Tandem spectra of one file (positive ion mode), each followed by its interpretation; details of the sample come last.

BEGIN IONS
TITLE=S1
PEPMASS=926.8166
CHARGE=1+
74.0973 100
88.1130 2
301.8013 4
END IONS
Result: Ion formula C59H108NO6+; adduct and structure open. (p = 0.95). Retention 600 s. CE 40.

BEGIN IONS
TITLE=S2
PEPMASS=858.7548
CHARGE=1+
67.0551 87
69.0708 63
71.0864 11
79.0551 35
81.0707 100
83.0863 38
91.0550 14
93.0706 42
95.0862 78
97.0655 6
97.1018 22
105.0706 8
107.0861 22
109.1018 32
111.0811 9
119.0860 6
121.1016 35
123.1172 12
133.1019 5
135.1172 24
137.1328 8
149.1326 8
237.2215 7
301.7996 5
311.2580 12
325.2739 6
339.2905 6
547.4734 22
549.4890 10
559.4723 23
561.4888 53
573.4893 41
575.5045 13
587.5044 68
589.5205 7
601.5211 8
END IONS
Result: triacylglycerol; TG 51:4; C54H96O6; [M+NH4]+. Retention 601 s. CE 40.
Assigned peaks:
  67.0551 = C5H7+
  69.0708 = C5H9+
  71.0864 = C5H11+
  79.0551 = C6H7+
  81.0707 = C6H9+
  83.0863 = C6H11+
  91.0550 = C7H7+
  93.0706 = C7H9+
  95.0862 = C7H11+
  97.0655 = C6H9O+
  97.1018 = C7H13+
  105.0706 = C8H9+
  107.0861 = C8H11+
  109.1018 = C8H13+
  111.0811 = C7H11O+
  119.0860 = C9H11+
  121.1016 = C9H13+
  123.1172 = C9H15+
  133.1019 = C10H13+
  135.1172 = C10H15+
  137.1328 = C10H17+
  149.1326 = C11H17+
  339.2905 = C21H39O3+
  573.4893 = C37H65O4+
  601.5211 = C39H69O4+

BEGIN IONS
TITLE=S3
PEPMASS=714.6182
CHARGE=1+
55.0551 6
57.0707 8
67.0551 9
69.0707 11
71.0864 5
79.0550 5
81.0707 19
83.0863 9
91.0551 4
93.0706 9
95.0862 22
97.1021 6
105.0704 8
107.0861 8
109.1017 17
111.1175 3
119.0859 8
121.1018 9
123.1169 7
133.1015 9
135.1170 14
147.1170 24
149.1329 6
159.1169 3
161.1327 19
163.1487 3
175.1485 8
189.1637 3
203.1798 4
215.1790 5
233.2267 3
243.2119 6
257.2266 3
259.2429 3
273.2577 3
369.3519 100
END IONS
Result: CE 22:6, C49H76O2, [M+NH4]+; cholesteryl ester by its class-specific fragments. Retention 603 s. CE 40.
Assigned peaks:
  55.0551 = C4H7+
  57.0707 = C4H9+
  67.0551 = C5H7+
  69.0707 = C5H9+
  71.0864 = C5H11+
  79.0550 = C6H7+
  81.0707 = C6H9+
  83.0863 = C6H11+
  91.0551 = C7H7+
  93.0706 = C7H9+
  95.0862 = C7H11+
  97.1021 = C7H13+
  105.0704 = C8H9+
  107.0861 = C8H11+
  109.1017 = C8H13+
  119.0859 = C9H11+
  121.1018 = C9H13+
  123.1169 = C9H15+
  133.1015 = C10H13+
  135.1170 = C10H15+
  147.1170 = C11H15+
  149.1329 = C11H17+
  161.1327 = C12H17+
  175.1485 = C13H19+
  243.2119 = C18H27+

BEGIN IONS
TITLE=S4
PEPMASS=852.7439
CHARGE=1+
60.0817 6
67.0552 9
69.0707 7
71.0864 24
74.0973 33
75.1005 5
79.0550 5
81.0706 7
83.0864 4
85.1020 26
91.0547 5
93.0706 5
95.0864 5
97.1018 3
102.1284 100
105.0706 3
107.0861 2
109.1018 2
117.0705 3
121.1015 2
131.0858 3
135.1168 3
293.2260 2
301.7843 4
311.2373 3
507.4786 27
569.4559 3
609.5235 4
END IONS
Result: Ion formula C55H98NO5+; adduct and structure open. (p = 0.98). Retention 604 s. CE 40.
Assigned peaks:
  67.0552 = C5H7+
  69.0707 = C5H9+
  71.0864 = C5H11+
  79.0550 = C6H7+
  81.0706 = C6H9+
  85.1020 = C6H13+
  91.0547 = C7H7+
  93.0706 = C7H9+
  95.0864 = C7H11+
  507.4786 = C33H63O3+

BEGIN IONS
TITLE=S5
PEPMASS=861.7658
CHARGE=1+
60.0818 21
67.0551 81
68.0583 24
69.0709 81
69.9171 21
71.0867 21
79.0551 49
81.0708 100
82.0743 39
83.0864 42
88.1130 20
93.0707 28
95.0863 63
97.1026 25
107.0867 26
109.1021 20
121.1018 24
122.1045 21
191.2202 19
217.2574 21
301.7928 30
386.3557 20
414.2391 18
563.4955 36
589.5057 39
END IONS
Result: Ion formula C53H101N2O6+; adduct and structure open. Another ion of the same compound would help confirm this. (p = 0.94). Retention 605 s. CE 40.
Assigned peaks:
  60.0818 = C3H10N+
  67.0551 = C5H7+
  69.0709 = C5H9+
  71.0867 = C5H11+
  79.0551 = C6H7+
  81.0708 = C6H9+
  83.0864 = C6H11+
  88.1130 = C5H14N+
  93.0707 = C7H9+
  95.0863 = C7H11+
  97.1026 = C7H13+
  107.0867 = C8H11+
  109.1021 = C8H13+
  121.1018 = C9H13+
  386.3557 = C27H46O+•
  563.4955 = C35H65NO4+•

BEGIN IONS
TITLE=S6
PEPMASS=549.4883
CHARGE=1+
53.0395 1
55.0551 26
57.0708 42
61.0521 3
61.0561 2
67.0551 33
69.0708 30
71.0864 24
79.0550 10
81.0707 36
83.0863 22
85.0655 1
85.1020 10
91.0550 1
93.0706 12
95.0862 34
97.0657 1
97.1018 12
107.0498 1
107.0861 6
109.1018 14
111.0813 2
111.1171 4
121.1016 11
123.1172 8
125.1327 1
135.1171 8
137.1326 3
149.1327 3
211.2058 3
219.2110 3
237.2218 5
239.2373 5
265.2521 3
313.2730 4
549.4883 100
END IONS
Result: Ion formula C35H65O4+; adduct and structure open. Class: Glycerolipids. (p = 1.00). Retention 608 s. CE 40.
Assigned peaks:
  55.0551 = C4H7+
  57.0708 = C4H9+
  67.0551 = C5H7+
  69.0708 = C5H9+
  71.0864 = C5H11+
  79.0550 = C6H7+
  81.0707 = C6H9+
  83.0863 = C6H11+
  85.1020 = C6H13+
  93.0706 = C7H9+
  95.0862 = C7H11+
  97.1018 = C7H13+
  107.0861 = C8H11+
  109.1018 = C8H13+
  111.0813 = C7H11O+
  111.1171 = C8H15+
  121.1016 = C9H13+
  123.1172 = C9H15+
  135.1171 = C10H15+
  137.1326 = C10H17+
  149.1327 = C11H17+
  237.2218 = C16H29O+
  549.4883 = C35H65O4+ precursor

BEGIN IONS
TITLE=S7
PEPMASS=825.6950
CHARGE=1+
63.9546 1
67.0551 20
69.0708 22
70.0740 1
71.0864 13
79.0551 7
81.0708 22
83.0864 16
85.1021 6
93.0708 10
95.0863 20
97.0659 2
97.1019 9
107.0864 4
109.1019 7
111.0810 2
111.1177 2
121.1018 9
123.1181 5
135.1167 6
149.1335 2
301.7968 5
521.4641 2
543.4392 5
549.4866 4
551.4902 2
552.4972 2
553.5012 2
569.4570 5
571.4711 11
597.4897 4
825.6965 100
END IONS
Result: Ion C51H94NaO6+, likely [M+Na]+ of C51H94O6; structure open. (p = 0.90). Retention 609 s. CE 40.
Assigned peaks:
  67.0551 = C5H7+
  69.0708 = C5H9+
  71.0864 = C5H11+
  79.0551 = C6H7+
  81.0708 = C6H9+
  83.0864 = C6H11+
  85.1021 = C6H13+
  93.0708 = C7H9+
  95.0863 = C7H11+
  97.0659 = C6H9O+
  97.1019 = C7H13+
  107.0864 = C8H11+
  109.1019 = C8H13+
  111.0810 = C7H11O+
  111.1177 = C8H15+
  121.1018 = C9H13+
  123.1181 = C9H15+
  135.1167 = C10H15+
  149.1335 = C11H17+
  553.5012 = C38H65O2+
  569.4570 = C35H62NaO4+
  597.4897 = C37H66NaO4+
  825.6965 = C51H94NaO6+ precursor

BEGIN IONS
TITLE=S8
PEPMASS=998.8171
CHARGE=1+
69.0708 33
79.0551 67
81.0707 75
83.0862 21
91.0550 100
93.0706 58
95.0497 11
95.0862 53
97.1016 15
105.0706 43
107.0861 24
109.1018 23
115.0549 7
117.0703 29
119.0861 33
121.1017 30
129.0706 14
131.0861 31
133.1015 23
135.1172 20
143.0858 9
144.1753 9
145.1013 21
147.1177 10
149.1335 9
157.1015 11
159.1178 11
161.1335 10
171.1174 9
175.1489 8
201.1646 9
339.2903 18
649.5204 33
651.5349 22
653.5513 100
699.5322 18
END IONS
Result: Ion formula C65H108NO6+; adduct and structure open. (p = 0.99). Retention 610 s. CE 40.
Assigned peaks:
  69.0708 = C5H9+
  79.0551 = C6H7+
  81.0707 = C6H9+
  83.0862 = C6H11+
  91.0550 = C7H7+
  93.0706 = C7H9+
  95.0497 = C6H7O+
  95.0862 = C7H11+
  97.1016 = C7H13+
  105.0706 = C8H9+
  107.0861 = C8H11+
  109.1018 = C8H13+
  115.0549 = C9H7+
  117.0703 = C9H9+
  119.0861 = C9H11+
  121.1017 = C9H13+
  129.0706 = C10H9+
  131.0861 = C10H11+
  133.1015 = C10H13+
  135.1172 = C10H15+
  143.0858 = C11H11+
  145.1013 = C11H13+
  147.1177 = C11H15+
  149.1335 = C11H17+
  157.1015 = C12H13+
  159.1178 = C12H15+
  161.1335 = C12H17+
  171.1174 = C13H15+
  175.1489 = C13H19+
  201.1646 = C15H21+

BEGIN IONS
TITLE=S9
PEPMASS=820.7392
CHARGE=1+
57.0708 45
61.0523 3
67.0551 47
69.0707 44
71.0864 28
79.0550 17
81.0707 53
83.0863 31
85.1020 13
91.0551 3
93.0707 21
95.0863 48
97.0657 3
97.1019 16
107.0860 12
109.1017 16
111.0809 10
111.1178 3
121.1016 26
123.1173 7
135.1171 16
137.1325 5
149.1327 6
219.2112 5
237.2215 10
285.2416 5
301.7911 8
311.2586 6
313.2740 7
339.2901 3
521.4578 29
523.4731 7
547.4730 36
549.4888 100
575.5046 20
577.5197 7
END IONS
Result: triacylglycerol; TG 48:2; C51H94O6; [M+NH4]+. Retention 611 s. CE 40.
Assigned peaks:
  57.0708 = C4H9+
  67.0551 = C5H7+
  69.0707 = C5H9+
  71.0864 = C5H11+
  79.0550 = C6H7+
  81.0707 = C6H9+
  83.0863 = C6H11+
  85.1020 = C6H13+
  93.0707 = C7H9+
  95.0863 = C7H11+
  97.1019 = C7H13+
  107.0860 = C8H11+
  109.1017 = C8H13+
  111.0809 = C7H11O+
  121.1016 = C9H13+
  123.1173 = C9H15+
  135.1171 = C10H15+
  137.1325 = C10H17+
  149.1327 = C11H17+
  219.2112 = C16H27+

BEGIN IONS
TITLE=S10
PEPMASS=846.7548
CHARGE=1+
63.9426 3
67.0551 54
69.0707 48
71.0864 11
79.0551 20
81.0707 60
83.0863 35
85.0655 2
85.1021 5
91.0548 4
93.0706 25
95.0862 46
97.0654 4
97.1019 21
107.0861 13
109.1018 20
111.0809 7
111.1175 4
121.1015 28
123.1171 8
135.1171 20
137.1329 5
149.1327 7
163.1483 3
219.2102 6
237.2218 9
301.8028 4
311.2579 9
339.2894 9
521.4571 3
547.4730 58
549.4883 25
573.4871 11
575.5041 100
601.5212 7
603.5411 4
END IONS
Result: triacylglycerol; TG 50:3; C53H96O6; [M+NH4]+. Sum composition; the individual chains are not resolved. Retention 612 s. CE 40.
Assigned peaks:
  67.0551 = C5H7+
  69.0707 = C5H9+
  71.0864 = C5H11+
  79.0551 = C6H7+
  81.0707 = C6H9+
  83.0863 = C6H11+
  85.1021 = C6H13+
  93.0706 = C7H9+
  95.0862 = C7H11+
  97.0654 = C6H9O+
  97.1019 = C7H13+
  107.0861 = C8H11+
  109.1018 = C8H13+
  111.0809 = C7H11O+
  121.1015 = C9H13+
  123.1171 = C9H15+
  135.1171 = C10H15+
  137.1329 = C10H17+
  149.1327 = C11H17+
  237.2218 = C16H29O+
  601.5212 = C39H69O4+

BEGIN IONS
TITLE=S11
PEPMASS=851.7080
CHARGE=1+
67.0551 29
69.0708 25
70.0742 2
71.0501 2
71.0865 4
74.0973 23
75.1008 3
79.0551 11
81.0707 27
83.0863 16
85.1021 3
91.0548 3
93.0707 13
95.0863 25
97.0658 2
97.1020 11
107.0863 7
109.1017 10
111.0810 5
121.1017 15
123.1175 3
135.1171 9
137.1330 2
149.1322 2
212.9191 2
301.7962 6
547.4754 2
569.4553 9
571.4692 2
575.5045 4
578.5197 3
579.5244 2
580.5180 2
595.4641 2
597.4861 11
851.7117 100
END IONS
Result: Ion C53H96NaO6+, likely [M+Na]+ of C53H96O6; structure open. (p = 0.92). Retention 612 s. CE 40.
Assigned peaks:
  67.0551 = C5H7+
  69.0708 = C5H9+
  71.0501 = C4H7O+
  71.0865 = C5H11+
  79.0551 = C6H7+
  81.0707 = C6H9+
  83.0863 = C6H11+
  85.1021 = C6H13+
  91.0548 = C7H7+
  93.0707 = C7H9+
  95.0863 = C7H11+
  97.0658 = C6H9O+
  97.1020 = C7H13+
  107.0863 = C8H11+
  109.1017 = C8H13+
  111.0810 = C7H11O+
  121.1017 = C9H13+
  123.1175 = C9H15+
  135.1171 = C10H15+
  137.1330 = C10H17+
  547.4754 = C35H63O4+
  575.5045 = C35H68NaO4+
  851.7117 = C53H96NaO6+ precursor

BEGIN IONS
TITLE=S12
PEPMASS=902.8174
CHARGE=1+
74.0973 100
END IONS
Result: Ion formula C57H108NO6+; adduct and structure open. (p = 0.98). Retention 612 s. CE 40.

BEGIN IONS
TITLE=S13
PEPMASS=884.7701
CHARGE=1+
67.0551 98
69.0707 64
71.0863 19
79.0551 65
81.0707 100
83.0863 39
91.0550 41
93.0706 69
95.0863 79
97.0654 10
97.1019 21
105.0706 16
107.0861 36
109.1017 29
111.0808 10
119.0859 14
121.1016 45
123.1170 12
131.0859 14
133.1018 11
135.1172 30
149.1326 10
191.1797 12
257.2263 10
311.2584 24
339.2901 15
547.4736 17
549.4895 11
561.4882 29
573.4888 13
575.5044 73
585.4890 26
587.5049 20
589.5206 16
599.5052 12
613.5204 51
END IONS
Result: Lipid: TG 53:5 (C56H98O6, [M+NH4]+). Retention 612 s. CE 40.
Assigned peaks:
  67.0551 = C5H7+
  69.0707 = C5H9+
  71.0863 = C5H11+
  79.0551 = C6H7+
  81.0707 = C6H9+
  83.0863 = C6H11+
  91.0550 = C7H7+
  93.0706 = C7H9+
  95.0863 = C7H11+
  97.0654 = C6H9O+
  97.1019 = C7H13+
  105.0706 = C8H9+
  107.0861 = C8H11+
  109.1017 = C8H13+
  111.0808 = C7H11O+
  119.0859 = C9H11+
  121.1016 = C9H13+
  123.1170 = C9H15+
  131.0859 = C10H11+
  133.1018 = C10H13+
  135.1172 = C10H15+
  149.1326 = C11H17+
  191.1797 = C14H23+
  547.4736 = C35H63O4+
  549.4895 = C35H65O4+
  599.5052 = C39H67O4+

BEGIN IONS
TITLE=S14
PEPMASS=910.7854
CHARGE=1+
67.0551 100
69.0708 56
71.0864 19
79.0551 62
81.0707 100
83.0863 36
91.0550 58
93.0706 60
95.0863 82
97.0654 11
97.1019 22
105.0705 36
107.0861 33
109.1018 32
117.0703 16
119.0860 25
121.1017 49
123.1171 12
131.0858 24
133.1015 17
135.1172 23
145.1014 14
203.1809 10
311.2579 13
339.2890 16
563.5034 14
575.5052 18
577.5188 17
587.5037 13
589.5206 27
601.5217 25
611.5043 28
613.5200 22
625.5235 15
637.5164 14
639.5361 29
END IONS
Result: Lipid: TG 55:6 (C58H100O6, [M+NH4]+). Retention 617 s. CE 40.
Assigned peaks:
  67.0551 = C5H7+
  69.0708 = C5H9+
  71.0864 = C5H11+
  79.0551 = C6H7+
  81.0707 = C6H9+
  83.0863 = C6H11+
  91.0550 = C7H7+
  93.0706 = C7H9+
  95.0863 = C7H11+
  97.0654 = C6H9O+
  97.1019 = C7H13+
  105.0705 = C8H9+
  107.0861 = C8H11+
  109.1018 = C8H13+
  117.0703 = C9H9+
  119.0860 = C9H11+
  121.1017 = C9H13+
  123.1171 = C9H15+
  131.0858 = C10H11+
  133.1015 = C10H13+
  135.1172 = C10H15+
  145.1014 = C11H13+
  203.1809 = C15H23+
  575.5052 = C37H67O4+
  601.5217 = C39H69O4+
  625.5235 = C41H69O4+

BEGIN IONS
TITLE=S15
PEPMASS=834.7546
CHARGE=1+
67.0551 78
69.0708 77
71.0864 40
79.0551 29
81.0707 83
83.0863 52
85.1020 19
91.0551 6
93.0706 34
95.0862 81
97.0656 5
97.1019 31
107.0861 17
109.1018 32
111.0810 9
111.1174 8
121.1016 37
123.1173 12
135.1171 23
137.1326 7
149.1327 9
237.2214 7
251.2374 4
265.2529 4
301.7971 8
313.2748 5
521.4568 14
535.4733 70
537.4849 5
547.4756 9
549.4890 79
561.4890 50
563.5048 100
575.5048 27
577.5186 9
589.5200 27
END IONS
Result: Lipid: TG 49:2 (C52H96O6, [M+NH4]+). Retention 621 s. CE 40.
Assigned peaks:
  67.0551 = C5H7+
  69.0708 = C5H9+
  71.0864 = C5H11+
  79.0551 = C6H7+
  81.0707 = C6H9+
  83.0863 = C6H11+
  85.1020 = C6H13+
  91.0551 = C7H7+
  93.0706 = C7H9+
  95.0862 = C7H11+
  97.0656 = C6H9O+
  97.1019 = C7H13+
  107.0861 = C8H11+
  109.1018 = C8H13+
  111.0810 = C7H11O+
  111.1174 = C8H15+
  121.1016 = C9H13+
  123.1173 = C9H15+
  135.1171 = C10H15+
  137.1326 = C10H17+
  149.1327 = C11H17+
  313.2748 = C19H37O3+
  547.4756 = C35H63O4+

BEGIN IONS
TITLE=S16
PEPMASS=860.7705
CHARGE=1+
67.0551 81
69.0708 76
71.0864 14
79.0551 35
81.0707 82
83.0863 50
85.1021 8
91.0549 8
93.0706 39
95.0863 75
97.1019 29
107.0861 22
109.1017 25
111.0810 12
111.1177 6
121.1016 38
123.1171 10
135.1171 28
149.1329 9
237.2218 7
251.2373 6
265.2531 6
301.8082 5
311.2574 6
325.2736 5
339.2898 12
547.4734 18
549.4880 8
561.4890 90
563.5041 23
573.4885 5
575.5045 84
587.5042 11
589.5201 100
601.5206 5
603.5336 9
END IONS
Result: triacylglycerol; TG 51:3; C54H98O6; [M+NH4]+. Retention 623 s. CE 40.
Assigned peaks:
  67.0551 = C5H7+
  69.0708 = C5H9+
  71.0864 = C5H11+
  79.0551 = C6H7+
  81.0707 = C6H9+
  83.0863 = C6H11+
  85.1021 = C6H13+
  91.0549 = C7H7+
  93.0706 = C7H9+
  95.0863 = C7H11+
  97.1019 = C7H13+
  107.0861 = C8H11+
  109.1017 = C8H13+
  111.0810 = C7H11O+
  111.1177 = C8H15+
  121.1016 = C9H13+
  123.1171 = C9H15+
  135.1171 = C10H15+
  149.1329 = C11H17+

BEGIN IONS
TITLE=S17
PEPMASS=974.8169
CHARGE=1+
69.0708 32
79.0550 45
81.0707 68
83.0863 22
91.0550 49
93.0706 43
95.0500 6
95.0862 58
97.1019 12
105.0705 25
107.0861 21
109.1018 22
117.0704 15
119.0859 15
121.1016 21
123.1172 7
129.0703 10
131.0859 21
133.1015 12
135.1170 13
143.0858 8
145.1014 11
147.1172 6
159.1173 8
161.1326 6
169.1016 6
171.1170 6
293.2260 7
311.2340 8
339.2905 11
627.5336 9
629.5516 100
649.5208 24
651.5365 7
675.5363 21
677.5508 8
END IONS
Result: Level 3: TG 60:9 | C63H104O6 | [M+NH4]+. Retention 623 s. CE 40.
Assigned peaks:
  69.0708 = C5H9+
  79.0550 = C6H7+
  81.0707 = C6H9+
  83.0863 = C6H11+
  91.0550 = C7H7+
  93.0706 = C7H9+
  95.0500 = C6H7O+
  95.0862 = C7H11+
  97.1019 = C7H13+
  105.0705 = C8H9+
  107.0861 = C8H11+
  109.1018 = C8H13+
  117.0704 = C9H9+
  119.0859 = C9H11+
  121.1016 = C9H13+
  123.1172 = C9H15+
  129.0703 = C10H9+
  131.0859 = C10H11+
  133.1015 = C10H13+
  135.1170 = C10H15+
  143.0858 = C11H11+
  145.1014 = C11H13+
  147.1172 = C11H15+
  159.1173 = C12H15+
  161.1326 = C12H17+
  169.1016 = C13H13+
  171.1170 = C13H15+
  339.2905 = C21H39O3+
  651.5365 = C43H71O4+

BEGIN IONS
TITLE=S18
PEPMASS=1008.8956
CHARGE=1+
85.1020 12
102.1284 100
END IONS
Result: Ion formula C65H118NO6+; adduct and structure open. (p = 0.95). Retention 625 s. CE 40.
Assigned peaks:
  85.1020 = C6H13+

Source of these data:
Source: Homo sapiens; Rickettsia parkeri
Acquired on: Thermo Q Exactive HF hybrid Orbitrap
Run details: treatment: Rickettsia parkeri infection; material: A549 cells; strain: A549; time: 4 days
Project: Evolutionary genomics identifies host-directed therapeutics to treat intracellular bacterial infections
